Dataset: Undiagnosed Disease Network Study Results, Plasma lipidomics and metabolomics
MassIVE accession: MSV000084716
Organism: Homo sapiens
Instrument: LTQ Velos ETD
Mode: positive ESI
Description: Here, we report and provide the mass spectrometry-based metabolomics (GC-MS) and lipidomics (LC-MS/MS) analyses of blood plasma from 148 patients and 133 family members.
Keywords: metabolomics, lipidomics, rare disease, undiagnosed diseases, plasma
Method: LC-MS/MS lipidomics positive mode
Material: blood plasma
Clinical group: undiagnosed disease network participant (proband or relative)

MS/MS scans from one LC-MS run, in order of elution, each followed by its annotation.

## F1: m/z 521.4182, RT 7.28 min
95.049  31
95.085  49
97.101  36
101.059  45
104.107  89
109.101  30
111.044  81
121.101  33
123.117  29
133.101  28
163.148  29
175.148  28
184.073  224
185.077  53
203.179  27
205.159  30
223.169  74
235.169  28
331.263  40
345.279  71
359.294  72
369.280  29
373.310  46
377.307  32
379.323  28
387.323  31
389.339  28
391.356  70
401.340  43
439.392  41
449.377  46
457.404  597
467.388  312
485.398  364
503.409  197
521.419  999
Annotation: Level 4: C32H57O5+.
Assigned peaks: 521.419 C32H57O5+ precursor; 503.409 C32H55O4+; 485.398 C32H53O3+; 467.388 C32H51O2+; 457.404 C31H53O2+; 449.377 C32H49O+; 439.392 C31H51O+; 401.340 C27H45O2+; 391.356 C26H47O2+; 389.339 C26H45O2+; 379.323 C24H43O3+; 377.307 C24H41O3+; 373.310 C25H41O2+; 359.294 C24H39O2+; 345.279 C23H37O2+; 331.263 C22H35O2+; 235.169 C15H23O2+; 223.169 C14H23O2+; 205.159 C14H21O+; 203.179 C15H23+; 184.073 C9H12O4+•; 175.148 C13H19+; 163.148 C12H19+; 133.101 C10H13+; 123.117 C9H15+; 121.101 C9H13+; 111.044 C6H7O2+; 109.101 C8H13+; 101.059 C5H9O2+; 97.101 C7H13+; 95.085 C7H11+; 95.049 C6H7O+

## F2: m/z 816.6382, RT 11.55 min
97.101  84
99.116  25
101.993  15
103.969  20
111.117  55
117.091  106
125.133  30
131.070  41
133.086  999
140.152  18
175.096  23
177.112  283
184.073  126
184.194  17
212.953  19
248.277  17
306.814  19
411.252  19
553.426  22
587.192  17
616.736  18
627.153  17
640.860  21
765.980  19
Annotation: Likely formula C42H86O13 ([M+NH4]+, ion C42H90NO13+). Likely class: Organooxygen compounds. (p = 0.91).
Possible structures for C42H86O13 [M+NH4]+ (probability): CCCCCCCCCCCCCCCCCCOCCOCCOCCOCCOCCOCCOCCOCCOCCOCCOCCOCCO: 0.49; none of these: 0.51
Assigned peaks: 184.073 C9H12O4+•; 177.112 C8H17O4+; 133.086 C6H13O3+; 131.070 C6H11O3+; 117.091 C6H13O2+; 111.117 C8H15+; 97.101 C7H13+

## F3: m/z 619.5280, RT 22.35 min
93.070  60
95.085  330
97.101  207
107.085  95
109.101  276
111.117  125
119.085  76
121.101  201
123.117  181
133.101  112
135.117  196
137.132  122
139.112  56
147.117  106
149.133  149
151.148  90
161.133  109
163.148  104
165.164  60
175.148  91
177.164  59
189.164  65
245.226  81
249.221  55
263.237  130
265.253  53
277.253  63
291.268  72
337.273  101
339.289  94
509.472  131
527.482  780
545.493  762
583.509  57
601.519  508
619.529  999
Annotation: Composition C39H71O5+; not identified further. (p = 0.97).
Assigned peaks: 619.529 C39H71O5+ precursor; 601.519 C39H69O4+; 583.509 C39H67O3+; 545.493 C36H65O3+; 527.482 C36H63O2+; 509.472 C36H61O+; 339.289 C21H39O3+; 337.273 C21H37O3+; 291.268 C20H35O+; 277.253 C19H33O+; 265.253 C18H33O+; 263.237 C18H31O+; 249.221 C17H29O+; 245.226 C18H29+; 189.164 C14H21+; 177.164 C13H21+; 175.148 C13H19+; 165.164 C12H21+; 163.148 C12H19+; 161.133 C12H17+; 151.148 C11H19+; 149.133 C11H17+; 147.117 C11H15+; 139.112 C9H15O+; 137.132 C10H17+; 135.117 C10H15+; 133.101 C10H13+; 123.117 C9H15+; 121.101 C9H13+; 119.085 C9H11+; 111.117 C8H15+; 109.101 C8H13+; 107.085 C8H11+; 97.101 C7H13+; 95.085 C7H11+; 93.070 C7H9+

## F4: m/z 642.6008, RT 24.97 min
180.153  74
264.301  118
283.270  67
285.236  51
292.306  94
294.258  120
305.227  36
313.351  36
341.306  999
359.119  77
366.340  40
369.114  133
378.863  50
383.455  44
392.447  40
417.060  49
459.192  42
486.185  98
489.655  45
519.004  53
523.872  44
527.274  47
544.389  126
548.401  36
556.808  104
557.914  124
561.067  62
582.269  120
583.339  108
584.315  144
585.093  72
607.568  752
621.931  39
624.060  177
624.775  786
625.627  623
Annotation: Level 3: DG 18:0_18:0 | C39H76O5 | [M+NH4]+.
Assigned peaks: 607.568 C39H75O4+; 341.306 C21H41O3+

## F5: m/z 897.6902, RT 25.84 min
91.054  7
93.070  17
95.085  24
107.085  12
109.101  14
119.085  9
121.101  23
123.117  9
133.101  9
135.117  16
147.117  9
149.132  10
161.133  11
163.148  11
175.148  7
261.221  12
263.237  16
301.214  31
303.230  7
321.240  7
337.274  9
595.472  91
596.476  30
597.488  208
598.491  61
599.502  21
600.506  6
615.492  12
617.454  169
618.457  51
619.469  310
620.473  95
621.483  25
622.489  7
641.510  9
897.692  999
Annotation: Likely formula C57H94O6 ([M+Na]+, ion C57H94NaO6+). Likely class: Glycerolipids. (p = 0.95).
Assigned peaks: 897.692 C57H94NaO6+ precursor; 621.483 C39H66NaO4+; 301.214 C18H30NaO2+; 263.237 C18H31O+; 135.117 C10H15+; 121.101 C9H13+; 109.101 C8H13+; 95.085 C7H11+; 93.070 C7H9+

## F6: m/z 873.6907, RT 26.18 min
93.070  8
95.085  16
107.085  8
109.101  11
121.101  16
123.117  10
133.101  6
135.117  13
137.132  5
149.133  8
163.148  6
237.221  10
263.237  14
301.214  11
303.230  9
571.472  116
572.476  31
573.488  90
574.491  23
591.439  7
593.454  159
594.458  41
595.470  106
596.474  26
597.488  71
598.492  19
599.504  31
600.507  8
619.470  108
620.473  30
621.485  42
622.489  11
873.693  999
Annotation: Likely formula C55H94O6 ([M+Na]+, ion C55H94NaO6+). Likely class: Glycerolipids. (p = 0.98).
Assigned peaks: 873.693 C55H94NaO6+ precursor; 303.230 C18H32NaO2+; 263.237 C18H31O+; 237.221 C16H29O+; 149.133 C11H17+; 135.117 C10H15+; 123.117 C9H15+; 121.101 C9H13+; 109.101 C8H13+; 107.085 C8H11+; 95.085 C7H11+; 93.070 C7H9+

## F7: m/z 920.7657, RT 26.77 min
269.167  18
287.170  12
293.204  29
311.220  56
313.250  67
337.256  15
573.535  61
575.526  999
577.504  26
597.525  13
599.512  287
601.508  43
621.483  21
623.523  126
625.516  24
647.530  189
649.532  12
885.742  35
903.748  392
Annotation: Composition C59H102NO6+; not identified further. Likely class: Glycerolipids. (p = 1.00).
Assigned peaks: 903.748 C59H99O6+; 647.530 C43H69NO3+•; 623.523 C38H71O6+; 311.220 C18H31O4+

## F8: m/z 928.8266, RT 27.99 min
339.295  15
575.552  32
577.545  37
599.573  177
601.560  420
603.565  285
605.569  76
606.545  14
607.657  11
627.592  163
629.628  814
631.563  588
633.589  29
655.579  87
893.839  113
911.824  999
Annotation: Composition C59H110NO6+; not identified further. Likely class: Glycerolipids. (p = 0.92).
Assigned peaks: 911.824 C59H109NO5+•; 631.563 C41H75O4+; 627.592 C39H79O5+; 599.573 C41H75O2+

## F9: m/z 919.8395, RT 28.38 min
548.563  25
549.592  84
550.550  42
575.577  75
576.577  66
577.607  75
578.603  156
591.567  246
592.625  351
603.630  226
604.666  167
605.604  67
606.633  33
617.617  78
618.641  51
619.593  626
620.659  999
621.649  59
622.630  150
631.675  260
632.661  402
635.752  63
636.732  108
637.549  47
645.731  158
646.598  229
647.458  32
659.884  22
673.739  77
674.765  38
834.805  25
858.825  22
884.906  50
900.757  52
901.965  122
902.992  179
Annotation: Composition C57H111N2O6+; not identified further. Another ion of the same compound would help confirm this. (p = 0.94).
Assigned peaks: 646.598 C38H80NO6+; 637.549 C38H73N2O5+; 631.675 C44H87O+; 575.577 C39H75O2+

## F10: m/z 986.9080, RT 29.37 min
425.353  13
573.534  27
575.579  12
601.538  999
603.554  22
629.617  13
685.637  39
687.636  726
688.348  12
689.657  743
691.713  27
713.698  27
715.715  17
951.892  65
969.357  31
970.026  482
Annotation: Composition C63H120NO6+; not identified further. Likely class: Glycerolipids. (p = 0.97).
Assigned peaks: 601.538 C36H73O6+
